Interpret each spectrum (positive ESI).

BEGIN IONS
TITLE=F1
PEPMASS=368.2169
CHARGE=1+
81.0697 7 C6H9+
86.0964 13 C5H12N+
112.0752 25 C6H10NO+
116.0706 15 C5H10NO2+
120.0830 14
129.0727 8
136.0768 11 C8H10NO+
140.0702 100 C7H10NO2+
141.0724 9
147.1134 10 C6H15N2O2+
148.0746 12 C9H10NO+
159.0934 7
166.0856 61 C9H12NO2+
171.1106 9 C8H15N2O2+ (loss of C10H15NO3)
173.1285 19 C8H17N2O2+ (loss of C10H13NO3)
201.1257 17 C14H17O+ (loss of C4H13N3O4)
207.1146 8 C16H15+ (loss of C2H15N3O5)
225.1258 8 C16H17O+ (loss of C2H13N3O4)
225.1582 34 C12H21N2O2+ (loss of C6H9NO3)
253.1507 69
254.1588 21
291.1739 31
349.2044 7
350.2041 12 C18H28N3O4+ (loss of H2O)
351.2178 13
366.1597 9
366.2151 14
368.2157 7 precursor
END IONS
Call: Likely formula C18H29N3O5 ([M+H]+, ion C18H30N3O5+). Class: Polypeptides. tR 2.8 min.
Ranked candidates for C18H29N3O5 [M+H]+: CCC(C)C(NC(=O)C1CCCN1C(C)=O)C(=O)N1CCCC1C(=O)O (in silico) 0.09; CC(=O)N1CCCC1C(=O)NC(CC(C)C)C(=O)N1CCCC1C(=O)O (in silico) 0.05; not listed 0.86

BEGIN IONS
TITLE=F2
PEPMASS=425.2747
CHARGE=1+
86.0965 26 C5H12N+
87.0600 10
110.0711 14 C5H8N3+
116.0695 17 C5H10NO2+
120.0810 10 C8H10N+
129.1008 11 C6H13N2O+
136.0745 11 C8H10NO+
155.0866 9 C12H11+
159.0934 15
169.1315 10 C9H17N2O+
183.1464 53
187.1083 9 C8H15N2O3+
197.1271 13 C10H17N2O2+
211.1436 79 C11H19N2O2+
212.1451 12
213.1204 18 C5H17N4O5+
214.1285 12
215.1370 10 C10H19N2O3+
282.1604 12
310.2115 84 C16H28N3O3+ (loss of C5H9NO2)
311.2115 11 C20H27N2O+ (loss of CH10N2O4)
312.1942 18 C20H26NO2+ (loss of CH11N3O3)
423.1014 11
423.1421 10
423.1819 19
423.2330 13
423.7402 9
425.2715 100 precursor
END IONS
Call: Likely formula C21H36N4O5 ([M+H]+, ion C21H37N4O5+). tR 2.8 min.
Ranked candidates for C21H36N4O5 [M+H]+: CC(C)CC(N)C(=O)N1CCCC1C(=O)NC(C(=O)N1CCCC1C(=O)O)C(C)C (in silico) 0.07; CCC(C)C(N)C(=O)N1CCCC1C(=O)NC(C(=O)N1CCCC1C(=O)O)C(C)C (in silico) 0.05; not listed 0.88

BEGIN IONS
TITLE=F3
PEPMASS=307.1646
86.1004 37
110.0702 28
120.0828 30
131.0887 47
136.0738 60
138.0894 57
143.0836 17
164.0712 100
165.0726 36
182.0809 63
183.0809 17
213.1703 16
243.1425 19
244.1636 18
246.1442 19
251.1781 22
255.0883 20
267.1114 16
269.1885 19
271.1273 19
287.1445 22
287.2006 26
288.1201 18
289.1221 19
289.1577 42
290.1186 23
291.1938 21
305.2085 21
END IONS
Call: Unassigned. tR 2.8 min.

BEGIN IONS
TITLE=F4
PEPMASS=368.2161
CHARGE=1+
86.0960 8 C5H12N+
110.0669 5
112.0762 13 C6H10NO+
116.0695 6 C5H10NO2+
120.0794 11 C8H10N+
136.0749 7 C8H10NO+
138.0953 5
140.0685 38 C7H10NO2+
141.0706 5
148.0751 27 C9H10NO+
149.0785 5
166.0847 100 C9H12NO2+
173.1276 7 C8H17N2O2+ (loss of C10H13NO3)
199.1089 5 C9H15N2O3+ (loss of C9H15NO2)
201.1194 10
207.1147 5 C16H15+ (loss of C2H15N3O5)
225.1541 8
228.0309 9
253.1539 37 C13H21N2O3+ (loss of C5H9NO2)
273.1597 16 C16H21N2O2+ (loss of C2H9NO3)
291.1671 48 C16H23N2O3+ (loss of C2H7NO2)
295.2047 7
330.1760 5
331.1846 9
333.2003 6
348.1846 11
349.1873 8
366.1741 7
END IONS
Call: Likely formula C18H29N3O5 ([M+H]+, ion C18H30N3O5+). Class: Polypeptides. tR 2.9 min.
Ranked candidates for C18H29N3O5 [M+H]+: CCC(C)C(NC(=O)C1CCCN1C(C)=O)C(=O)N1CCCC1C(=O)O (in silico) 0.09; CC(=O)N1CCCC1C(=O)NC(CC(C)C)C(=O)N1CCCC1C(=O)O (in silico) 0.05; not listed 0.86

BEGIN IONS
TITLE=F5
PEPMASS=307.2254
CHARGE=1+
81.0693 27 C6H9+
104.0510 18
105.0696 16 C8H9+
113.8949 17
117.0697 19 C9H9+ (loss of C10H22O3)
121.1038 17
124.0801 17
130.0676 14
135.0817 16
146.0996 14
147.1134 17
157.0985 14
159.0977 14
159.1178 44 C12H15+ (loss of C7H16O3)
161.1335 26 C12H17+ (loss of C7H14O3)
163.1096 15 C11H15O+ (loss of C8H16O2)
189.0990 14
189.1250 31 C13H17O+ (loss of C6H14O2)
213.1635 22 C16H21+ (loss of C3H10O3)
228.1849 15
229.1832 22
230.1988 15
253.1931 100 C19H25+ (loss of 3 H2O)
254.2023 44
271.2043 89 C19H27O+ (loss of 2 H2O)
272.2083 64
289.2164 45 C19H29O2+ (loss of H2O)
305.2078 20
END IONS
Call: Ion formula C19H31O3+; adduct and structure open. tR 3.1 min.
Ranked candidates for C19H30O3 [M+H]+: CC12CC(O)C3C(CCC4CC(O)CCC43C)C1CCC2=O 0.33; 3beta,7alpha-dihydroxy-5alpha-androstan-17-one, CC12CCC3C(C(O)CC4CC(O)CCC43C)C1CCC2=O 0.09; CC12CCC3C(CCC4C(O)C(O)CCC43C)C1CCC2=O 0.08; not listed 0.50

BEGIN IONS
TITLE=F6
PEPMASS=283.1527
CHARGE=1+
116.0712 2
133.0988 2
137.0581 4 C8H9O2+ (loss of C7H14O3)
149.0945 3
159.0808 4
161.0960 3
162.0676 5
163.0742 5 C10H11O2+ (loss of C5H12O3)
164.0824 7
165.0901 14 C10H13O2+ (loss of C5H10O3)
175.1062 2
177.0906 22 C11H13O2+ (loss of C4H10O3)
178.0995 10
179.1055 2
189.1263 22 C13H17O+ (loss of C2H6O4)
190.1308 2
191.1071 7 C12H15O2+ (loss of C3H8O3)
193.0845 5 C11H13O3+ (loss of C4H10O2)
217.1221 5 C14H17O2+ (loss of CH6O3)
218.1247 2
219.1368 100 C14H19O2+ (loss of CH2O2 + H2O)
220.1406 16
224.1401 3
229.1210 3
235.1308 9 C14H19O3+ (loss of CH4O2)
247.1295 4
265.1377 3
283.1487 2
END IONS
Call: Likely formula C15H22O5 ([M+H]+, ion C15H23O5+). tR 3.1 min.

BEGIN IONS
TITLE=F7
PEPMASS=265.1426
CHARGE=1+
119.0862 2
124.0763 1
131.0838 2
143.0673 2
146.0995 1
149.0979 2
162.0662 2
163.0468 1
163.0749 18 C10H11O2+ (loss of C5H10O2)
164.0800 4
177.0902 18 C11H13O2+ (loss of C4H8O2)
178.0976 14
179.1053 2
182.0461 1
183.1127 1
191.1048 1
191.1380 2
193.0963 2
194.0808 1
204.1048 2
218.1200 1
219.1366 100 C14H19O2+ (loss of CH2O2)
220.1414 20
223.1240 1
229.1330 1
232.1504 1
247.1316 2
249.1129 1
END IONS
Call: Ion formula C15H21O4+; adduct and structure open. tR 3.1 min.

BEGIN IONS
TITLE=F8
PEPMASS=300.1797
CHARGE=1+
124.0750 3
132.0549 2
137.0597 3
147.1125 2
163.0755 9 C10H11O2+ (loss of C5H15NO3)
164.0807 4
165.0896 5 C10H13O2+ (loss of C5H13NO3)
177.0903 11
178.0959 13
179.1033 6
180.0994 16
189.1263 15 C13H17O+ (loss of C2H9NO4)
190.1283 3
193.0830 5
194.0903 2
217.1231 4 C14H17O2+ (loss of CH9NO3)
219.0793 2
219.1371 100 C14H19O2+ (loss of CH7NO3)
220.1396 17
235.1310 11 C14H19O3+ (loss of CH7NO2)
236.1367 2
237.1242 2
247.1300 2
265.1420 17 C15H21O4+ (loss of H2O + NH3)
266.1424 4
281.1183 2
283.1534 27 C15H23O5+ (loss of NH3)
284.1584 6
END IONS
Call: Likely formula C15H22O5 ([M+NH4]+, ion C15H26NO5+). tR 3.1 min.

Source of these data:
Organism or sample type: Mus musculus
Instrument: maXis
Antibiotics: none
Treatment: high-fat diet
Time: 5 months
Method: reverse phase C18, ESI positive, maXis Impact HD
Health: FVB, NASH driven HCC, no IgA
Extract: ethanol-water (9:1)
Strain: FVB
Material: feces
Genotype: Iga knockout
Data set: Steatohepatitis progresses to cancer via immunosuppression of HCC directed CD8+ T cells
